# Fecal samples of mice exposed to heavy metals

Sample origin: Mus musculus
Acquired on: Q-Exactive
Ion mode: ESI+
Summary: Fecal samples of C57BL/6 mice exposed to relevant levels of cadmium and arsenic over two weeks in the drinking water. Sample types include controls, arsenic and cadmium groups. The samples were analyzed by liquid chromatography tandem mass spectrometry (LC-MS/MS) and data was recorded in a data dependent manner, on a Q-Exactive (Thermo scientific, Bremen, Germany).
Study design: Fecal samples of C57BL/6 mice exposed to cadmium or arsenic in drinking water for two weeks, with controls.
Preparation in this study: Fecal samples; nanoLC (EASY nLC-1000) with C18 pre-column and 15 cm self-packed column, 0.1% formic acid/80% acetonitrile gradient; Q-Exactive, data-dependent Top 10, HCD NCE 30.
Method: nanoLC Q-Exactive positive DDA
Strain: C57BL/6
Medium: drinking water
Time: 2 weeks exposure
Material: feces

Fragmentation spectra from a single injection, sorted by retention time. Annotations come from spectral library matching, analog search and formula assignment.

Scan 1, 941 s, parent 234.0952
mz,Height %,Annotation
234.0951,100,C13H16NOS+ (precursor)
219.0716,31,C12H13NOS+•
218.0634,4,C12H12NOS+ (CH4 lost)
217.1073,7,
200.1076,6,C13H14NO+ (H2S lost)
191.0769,2,
188.1071,10,C12H14NO+ (CH2S lost)
186.0919,18,C12H12NO+ (CH4S lost)
173.0816,6,
158.0970,8,C11H12N+ (C2H4OS lost)
155.0707,3,
129.1276,3,
111.1174,7,
111.0450,3,
89.0604,1,
69.0708,4,C5H9+
57.0708,1,C4H9+
Interpretation: Ion C13H16NOS+, likely [M+H]+ of C13H15NOS; structure open.

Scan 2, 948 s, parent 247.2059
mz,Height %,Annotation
247.2057,71,C17H27O+ (precursor)
229.1957,76,C17H25+ (H2O lost)
229.1604,12,
187.1487,25,C14H19+ (C3H8O lost)
187.1121,7,
185.1541,10,
175.1134,8,C12H15O+ (C5H12 lost)
173.1328,15,C13H17+ (C4H10O lost)
165.1265,8,
161.1327,12,C12H17+ (C5H10O lost)
159.1172,42,C12H15+ (C5H12O lost)
157.1017,11,
149.1328,26,C11H17+ (C6H10O lost)
147.1172,84,C11H15+
145.1015,31,C11H13+
135.1171,62,C10H15+
133.1018,96,C10H13+
131.0857,38,C10H11+
121.1015,100,C9H13+
121.0647,8,C8H9O+
119.0860,53,C9H11+
117.0706,9,C9H9+
109.1018,36,C8H13+
107.0863,49,C8H11+
105.0704,36,C8H9+
101.0604,8,
95.0862,89,C7H11+
93.0706,46,C7H9+
91.0548,52,C7H7+
83.0861,24,C6H11+
81.0705,61,C6H9+
79.0549,14,C6H7+
69.0707,12,C5H9+
67.0551,54,C5H7+
57.0708,13,C4H9+
55.0551,9,C4H7+
Interpretation: Composition C17H27O+; not identified further.

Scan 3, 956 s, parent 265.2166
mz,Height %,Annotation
265.2169,66,C17H29O2+ (precursor)
247.2067,47,C17H27O+ (H2O lost)
247.1340,39,
229.1958,37,C17H25+ (2 H2O lost)
229.1218,31,
203.1075,41,
201.1279,38,
175.0760,59,
169.0863,58,
161.0963,31,
159.1172,45,
151.1487,38,C11H19+
149.1328,46,C11H17+
147.1170,37,C11H15+
145.1015,30,C11H13+
139.0754,34,C8H11O2+
137.0965,41,C9H13O+
135.1169,35,C10H15+
135.0808,55,C9H11O+
133.1014,41,C10H13+
123.1175,41,C9H15+
123.0807,45,C8H11O+
121.1012,46,C9H13+
119.0862,41,C9H11+
111.1173,32,C8H15+
109.1017,85,C8H13+
109.0655,53,C7H9O+
107.0860,47,C8H11+
101.0602,71,C5H9O2+
97.0653,38,C6H9O+
95.0861,100,C7H11+
95.0498,44,C6H7O+
93.0706,55,C7H9+
83.0863,30,C6H11+
81.0706,79,C6H9+
69.0708,55,C5H9+
Interpretation: Composition C17H29O2+; not identified further.

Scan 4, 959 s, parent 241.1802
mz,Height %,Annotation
223.2066,16,
223.1697,22,C14H23O2+ (H2O lost)
205.1958,14,
183.1381,17,
167.1435,50,
165.1277,18,
163.1480,31,C12H19+ (C2H6O3 lost)
149.1328,100,C11H17+ (C3H8O3 lost)
147.1174,15,C11H15+ (C3H10O3 lost)
137.1326,17,C10H17+
135.1171,33,C10H15+
123.1172,46,C9H15+
123.0809,20,
121.1016,72,C9H13+
113.0602,20,
111.1173,15,C8H15+
111.0812,27,C7H11O+
109.1017,68,C8H13+
107.0862,55,C8H11+
105.0339,22,
99.0811,23,C6H11O+
97.1018,40,C7H13+
97.0655,26,C6H9O+
95.0861,89,C7H11+
93.0705,53,C7H9+
85.1019,16,C6H13+
85.0654,25,C5H9O+
83.0862,77,C6H11+
81.0706,71,C6H9+
79.0551,17,C6H7+
71.0863,28,C5H11+
71.0498,14,C4H7O+
69.0708,69,C5H9+
67.0552,30,C5H7+
57.0708,37,C4H9+
55.0552,22,C4H7+
Interpretation: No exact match. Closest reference: FA 18:2;O ([M+H]+ 297.2424), shifted by -56.0626 (-C4H8). (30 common, 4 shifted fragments) Ion C14H25O3+, neutral C14H24O3. Most simply C4H8 fewer (shorter chain), position undetermined. The scaffold is a hypothesis.

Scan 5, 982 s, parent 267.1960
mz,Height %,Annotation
249.1853,22,C16H25O2+ (H2O lost)
231.1750,7,
203.1802,7,
189.1645,7,
151.1124,18,C10H15O+
149.1329,12,C11H17+
149.0964,6,
147.1176,7,C11H15+
137.0968,6,C9H13O+
135.1171,33,C10H15+
135.0806,12,C9H11O+
133.1017,16,C10H13+
123.1172,23,C9H15+
123.0809,12,C8H11O+
121.1016,26,C9H13+
119.0860,19,C9H11+
111.0811,6,
109.1016,46,C8H13+
109.0655,11,C7H9O+
107.0860,21,C8H11+
105.0703,12,C8H9+
99.0810,39,C6H11O+
98.9845,25,
97.1021,23,C7H13+
95.0861,100,C7H11+
93.0708,24,C7H9+
91.0550,6,C7H7+
85.1020,6,C6H13+
85.0655,6,C5H9O+
83.0862,36,C6H11+
81.0706,59,C6H9+
71.0864,54,C5H11+
69.0708,30,C5H9+
67.0551,28,C5H7+
57.0708,18,C4H9+
55.0552,7,C4H7+
Interpretation: Level 3: related to FA 18:3;O, with -C2H4 (-28.0313 Da). 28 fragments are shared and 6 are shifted. Likely C16H26O3, observed as [M+H]+. Suggests C2H4 fewer (chain two carbons shorter). Treat the relationship as a lead only.

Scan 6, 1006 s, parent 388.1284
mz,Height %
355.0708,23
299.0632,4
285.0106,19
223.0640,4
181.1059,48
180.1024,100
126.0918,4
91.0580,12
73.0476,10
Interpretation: Unassigned.

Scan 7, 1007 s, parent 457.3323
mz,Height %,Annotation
439.3217,13,C29H43O3+ (H2O lost)
421.3088,7,
411.3260,26,C28H43O2+ (CH2O2 lost)
393.3164,20,C28H41O+ (CH2O2 + H2O lost)
327.2692,6,
233.1541,27,C15H21O2+
231.1387,19,
217.1591,18,C15H21O+
213.1645,6,C16H21+
201.1646,13,C15H21+
199.1486,14,
193.1593,24,C13H21O+
189.1642,28,C14H21+
187.1488,32,C14H19+
185.1331,18,C14H17+
177.1640,20,C13H21+
175.1488,27,C13H19+
173.1327,23,C13H17+
165.1280,7,C11H17O+
163.1481,12,C12H19+
161.1326,26,C12H17+
159.1173,14,C12H15+
149.1325,6,C11H17+
149.0965,100,C10H13O+
147.1173,19,C11H15+
145.1019,15,C11H13+
135.1172,8,C10H15+
133.1014,17,C10H13+
121.1017,27,C9H13+
119.0863,24,C9H11+
109.1016,30,C8H13+
107.0861,20,C8H11+
97.0654,8,C6H9O+
95.0862,26,C7H11+
81.0707,6,C6H9+
55.0552,9,
Interpretation: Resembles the [M+H]+ spectrum of Betulonic acid (C=C(C)C1CCC2(C(=O)O)CCC3(C)C(CCC4C5(C)CCC(=O)C(C)(C)C5CCC43C)C12, m/z 455.3520); the precursor differs by +O -CH2. 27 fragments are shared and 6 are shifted. Likely C29H44O4, observed as [M+H]+. The formula is firmer than the structure.

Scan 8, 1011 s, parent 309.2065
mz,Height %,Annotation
291.1969,31,C18H27O3+ (H2O lost)
273.1856,56,
245.1909,23,
231.0307,11,
227.1797,61,
203.1076,12,
193.1233,31,C12H17O2+
171.1170,13,
165.0914,100,C10H13O2+
163.1118,10,C11H15O+
159.1176,22,C12H15+
147.0808,20,C10H11O+
137.0968,24,C9H13O+
135.1179,26,C10H15+
133.1019,25,C10H13+
131.0863,25,C10H11+
125.0968,12,C8H13O+
123.1178,25,C9H15+
123.0811,34,C8H11O+
121.1018,23,C9H13+
119.0862,27,C9H11+
109.1017,81,C8H13+
109.0653,11,C7H9O+
107.0861,25,C8H11+
105.0708,11,C8H9+
99.0813,10,C6H11O+
97.1021,21,C7H13+
95.0861,87,C7H11+
93.0707,29,C7H9+
85.0656,25,C5H9O+
83.0865,30,C6H11+
81.0707,65,C6H9+
69.0708,47,C5H9+
67.0552,52,C5H7+
57.0346,11,C3H5O+
55.0552,11,C4H7+
Interpretation: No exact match. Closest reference: FA 18:3;O ([M+H]+ 295.2268), shifted by +13.9793 (+O -H2). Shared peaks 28, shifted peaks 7. Formula C18H28O4, [M+H]+. The scaffold is a hypothesis.

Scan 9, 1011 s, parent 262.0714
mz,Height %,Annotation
262.0719,94,C13H12NO5+ (precursor)
234.0404,49,C11H8NO5+ (C2H4 lost)
227.1276,6,
216.0655,17,C12H10NO3+ (CH2O2 lost)
216.0296,100,C11H6NO4+ (C2H6O lost)
215.0022,7,
206.0807,36,
190.0501,56,C10H8NO3+ (C3H4O2 lost)
188.0709,44,C11H10NO2+ (C2H2O3 lost)
188.0349,36,C10H6NO3+ (C3H6O2 lost)
184.9910,8,
181.1227,7,
172.0761,18,C11H10NO+ (C2H2O4 lost)
172.0396,73,C10H6NO2+ (C3H6O3 lost)
170.0236,42,
160.0766,27,C10H10NO+
160.0395,7,C9H6NO2+
144.0448,62,C9H6NO+
132.0447,6,C8H6NO+
121.1015,20,
116.0499,25,C8H6N+
109.1019,5,
99.0811,9,
95.0860,7,
61.0115,24,
57.0709,5,
Interpretation: Ion C13H12NO5+, likely [M+H]+ of C13H11NO5; structure open.
Structure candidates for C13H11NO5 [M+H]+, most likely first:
Oxolinic acid, CCn1cc(C(=O)O)c(=O)c2cc3c(cc21)OCO3, p=17%
other, p=83%

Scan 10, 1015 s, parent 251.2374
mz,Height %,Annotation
251.2375,85,C17H31O+ (precursor)
233.2268,24,C17H29+ (H2O lost)
163.1483,7,C12H19+ (C5H12O lost)
151.1484,10,C11H19+
149.1327,11,C11H17+
149.0235,4,
137.1331,22,C10H17+
135.1173,22,C10H15+
123.1172,33,C9H15+
121.1016,18,C9H13+
111.1173,8,C8H15+
109.1017,52,C8H13+
107.0861,12,C8H11+
98.9848,45,
97.1019,31,C7H13+
95.0862,100,C7H11+
93.0703,9,C7H9+
83.0862,29,C6H11+
81.0706,86,C6H9+
81.0341,10,C5H5O+
79.0550,7,C6H7+
71.0862,9,C5H11+
69.0708,27,C5H9+
67.0551,30,C5H7+
59.0500,7,C3H7O+
57.0707,9,C4H9+
55.0551,10,C4H7+
Interpretation: Composition C17H31O+; not identified further.

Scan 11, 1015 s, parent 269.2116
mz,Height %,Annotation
251.2379,40,
251.2010,18,C16H27O2+ (H2O lost)
163.1485,8,C12H19+
155.1061,31,
149.1328,7,C11H17+
147.1174,7,
141.1279,8,
137.1328,16,C10H17+
135.1167,40,C10H15+
133.1010,9,
125.0962,32,C8H13O+
125.0603,9,C7H9O2+
123.1170,31,C9H15+
123.0810,7,C8H11O+
121.1017,40,C9H13+
119.0860,7,
111.1172,8,C8H15+
109.1016,45,C8H13+
107.0860,24,C8H11+
99.0809,23,C6H11O+
98.9849,37,
97.1017,76,C7H13+
97.0654,25,C6H9O+
95.0862,100,C7H11+
93.0704,28,C7H9+
85.1020,33,C6H13+
85.0653,15,C5H9O+
83.0862,68,C6H11+
83.0498,17,C5H7O+
81.0706,99,C6H9+
81.0342,46,C5H5O+
71.0864,42,C5H11+
69.0707,78,C5H9+
67.0550,31,C5H7+
57.0709,55,C4H9+
55.0553,28,C4H7+
Interpretation: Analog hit: FA 16:1 | [M+H]+ | delta +13.9793 | +O -H2. (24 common, 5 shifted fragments) Likely C16H28O3, observed as [M+H]+. Likely change: CH2 oxidized to a carbonyl. The formula is firmer than the structure.

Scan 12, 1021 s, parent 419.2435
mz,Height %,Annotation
235.0967,5,C13H15O4+
231.1030,14,C14H15O3+
197.0815,100,C10H13O4+
195.1023,9,C11H15O3+
149.0236,41,C8H5O3+
123.1174,9,C9H15+
121.1019,4,C9H13+
109.1020,11,C8H13+
107.0860,5,C8H11+
95.0865,13,C7H11+
85.1018,19,C6H13+
81.0709,12,C6H9+
71.0864,34,C5H11+
57.0709,13,C4H9+
Interpretation: Composition C24H35O6+; not identified further. Class: Prenol lipids.

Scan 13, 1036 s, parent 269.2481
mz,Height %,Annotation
269.2495,32,C17H33O2+ (precursor)
251.2390,29,C17H31O+ (H2O lost)
251.2015,12,
233.2274,11,C17H29+ (2 H2O lost)
223.2076,12,
215.1812,13,
205.1964,23,C15H25+ (C2H8O2 lost)
149.1330,11,
149.0969,9,
147.1174,13,C11H15+
141.1282,11,C9H17O+
137.1332,13,C10H17+
135.1176,37,C10H15+
127.1125,10,C8H15O+
125.0606,9,
123.1175,35,C9H15+
123.0811,21,
121.1017,43,C9H13+
111.1177,35,C8H15+
111.0453,10,
109.1016,64,C8H13+
107.0864,22,C8H11+
98.9850,24,
97.1018,100,C7H13+
97.0658,11,C6H9O+
95.0861,88,C7H11+
93.0708,26,C7H9+
85.1021,26,C6H13+
83.0862,80,C6H11+
81.0706,72,C6H9+
81.0344,10,
71.0863,52,C5H11+
69.0707,100,C5H9+
67.0553,27,C5H7+
57.0708,81,C4H9+
55.0554,30,C4H7+
Interpretation: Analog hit: FA 18:1 | [M+H]+ | delta -14.0157 | -CH2. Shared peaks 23, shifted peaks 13. Likely C17H32O2, observed as [M+H]+. Probably one CH2 fewer (demethylated form or lower homolog); the site is not known. The formula is firmer than the structure.

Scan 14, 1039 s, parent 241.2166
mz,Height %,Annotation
241.2169,31,C15H29O2+ (precursor)
230.1899,7,
223.2067,11,C15H27O+ (H2O lost)
205.1960,12,C15H25+ (2 H2O lost)
163.1487,11,C12H19+ (C3H10O2 lost)
149.1331,32,
139.1122,9,C9H15O+
135.1171,45,
127.1127,8,C8H15O+
125.0963,11,C8H13O+
123.1173,35,C9H15+
123.0808,27,
121.1016,44,C9H13+
113.0602,9,
111.1173,25,C8H15+
111.0810,14,C7H11O+
109.1019,65,C8H13+
107.0860,39,C8H11+
105.0343,10,
99.0810,56,C6H11O+
97.1018,67,C7H13+
97.0655,27,C6H9O+
95.0863,98,C7H11+
93.0705,43,C7H9+
85.1018,36,C6H13+
85.0656,14,C5H9O+
83.0863,72,C6H11+
83.0498,12,C5H7O+
81.0707,67,C6H9+
79.0549,11,C6H7+
71.0863,38,C5H11+
71.0500,10,C4H7O+
69.0709,100,C5H9+
67.0550,40,C5H7+
57.0709,61,C4H9+
55.0552,35,C4H7+
Interpretation: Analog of FA 14:1; mass difference +14.0157, +CH2. 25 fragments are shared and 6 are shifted. Ion C15H29O2+, neutral C15H28O2. Reads as one more CH2 (methylated form or homolog).

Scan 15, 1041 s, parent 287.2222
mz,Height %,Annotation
223.1694,43,C14H23O2+ (C2H8O2 lost)
211.1699,7,C13H23O2+ (C3H8O2 lost)
205.1596,46,C14H21O+ (C2H10O3 lost)
198.0558,36,
195.1747,7,C13H23O+ (C3H8O3 lost)
187.1485,60,C14H19+
177.1645,34,C13H21+
170.0603,9,
163.1486,31,
161.1333,8,
145.1016,25,C11H13+
137.0961,7,C9H13O+
135.1169,11,C10H15+
135.0806,7,C9H11O+
131.0857,12,C10H11+
127.0760,9,C7H11O2+
123.1173,6,C9H15+
122.9047,6,
121.1016,25,C9H13+
119.0859,10,C9H11+
111.1174,60,C8H15+
111.0807,9,C7H11O+
109.1018,91,C8H13+
107.0860,35,C8H11+
105.0705,12,C8H9+
101.0600,8,C5H9O2+
98.9847,6,
97.1018,6,C7H13+
95.0863,100,C7H11+
85.0654,6,C5H9O+
83.0861,26,C6H11+
81.0707,70,C6H9+
71.0499,6,C4H7O+
69.0708,41,C5H9+
67.0550,12,C5H7+
55.0553,11,C4H7+
Interpretation: Ion C16H31O4+, likely [M+H]+ of C16H30O4; structure open. Class: Fatty Acyls.

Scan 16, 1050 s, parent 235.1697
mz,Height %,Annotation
235.1696,100,C15H23O2+ (precursor)
217.1959,10,
189.1640,2,C14H21+ (CH2O2 lost)
179.1073,11,C11H15O2+ (C4H8 lost)
142.0024,1,
135.1167,2,C10H15+
123.0435,2,
121.1014,3,C9H13+
117.0548,3,
109.1019,6,C8H13+
107.0860,3,C8H11+
105.0705,2,C8H9+
101.0600,2,C5H9O2+
96.9520,2,
95.0862,6,C7H11+
93.0709,1,C7H9+
81.0704,3,C6H9+
79.0545,1,C6H7+
57.0707,3,C4H9+
55.0552,2,C4H7+
Interpretation: Ion C15H23O2+, likely [M+H]+ of C15H22O2; structure open.
Structure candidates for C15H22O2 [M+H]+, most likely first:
3,5-Ditert-butyl-4-hydroxybenzaldehyde, CC(C)(C)c1cc(C=O)cc(C(C)(C)C)c1O, p=11%
3,5-Di-tert-butylsalicylaldehyde, CC(C)(C)c1cc(C=O)c(O)c(C(C)(C)C)c1, p=11%
3,5-Di-tert-butylbenzoic acid, CC(C)(C)c1cc(C(=O)O)cc(C(C)(C)C)c1, p=4%
other, p=74%

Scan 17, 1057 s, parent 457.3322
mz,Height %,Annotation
421.3135,7,C29H41O2+ (2 H2O lost)
411.3257,20,C28H43O2+ (CH2O2 lost)
393.3143,15,
387.1086,27,
375.3094,7,
311.2761,7,C23H35+
309.2572,7,
245.1545,8,C16H21O2+
231.1380,15,C15H19O2+
217.1585,14,
213.1633,7,
201.1641,6,C15H21+
199.1484,16,C15H19+
193.1592,9,C13H21O+
189.1641,19,C14H21+
187.1485,22,C14H19+
185.1333,8,C14H17+
177.1638,25,C13H21+
175.1487,20,C13H19+
173.1329,23,C13H17+
163.1487,15,C12H19+
161.1328,9,C12H17+
159.1172,6,C12H15+
149.1332,14,C11H17+
149.0964,100,C10H13O+
149.0233,7,C8H5O3+
147.1168,17,C11H15+
145.1013,7,C11H13+
135.1170,8,C10H15+
133.1013,9,C10H13+
121.1015,20,C9H13+
109.1017,18,C8H13+
107.0859,14,C8H11+
98.9847,6,
95.0860,21,C7H11+
81.0706,9,C6H9+
Interpretation: Ion C29H45O4+, likely [M+H]+ of C29H44O4; structure open.
Structure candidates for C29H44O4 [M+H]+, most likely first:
CC1C(O)CCC2(C)C1CCC1(C)C2C(=O)C=C2C3CC(C)(C(=O)O)CCC3(C)CCC21C, p=10%
30-Norhederagenin, C=C1CCC2(C(=O)O)CCC3(C)C(=CCC4C5(C)CCC(O)C(C)(CO)C5CCC43C)C2C1, p=6%
CC(C)=CCCC1=C2C(CC3(C)C2CC(O)C2C4(C)CCC(O)C(C)C4CCC23C)OC1=O, p=5%
other, p=79%

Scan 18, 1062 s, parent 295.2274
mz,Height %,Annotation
295.2283,8,C18H31O3+ (precursor)
277.2162,66,
259.2053,10,
241.1948,11,
179.1435,100,C12H19O+
171.1169,10,
163.1117,14,C11H15O+
161.1320,39,
153.1280,8,
151.1120,34,C10H15O+
149.1326,34,C11H17+
147.1169,27,C11H15+
145.1014,10,C11H13+
137.0963,8,C9H13O+
135.1172,70,C10H15+
133.1018,25,C10H13+
131.0857,12,C10H11+
121.1015,54,C9H13+
119.0860,25,C9H11+
109.1019,44,C8H13+
107.0860,56,C8H11+
105.0705,35,C8H9+
99.0811,65,C6H11O+
97.1017,10,C7H13+
97.0655,21,C6H9O+
95.0861,64,C7H11+
93.0707,44,C7H9+
91.0548,10,C7H7+
85.0655,10,
83.0863,30,C6H11+
81.0706,61,C6H9+
79.0551,23,C6H7+
71.0863,51,C5H11+
69.0708,22,C5H9+
67.0549,23,C5H7+
57.0708,10,
Interpretation: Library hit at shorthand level: FA 18:3;O | C18H30O3 | [M+H]+. Belongs to fatty acid.
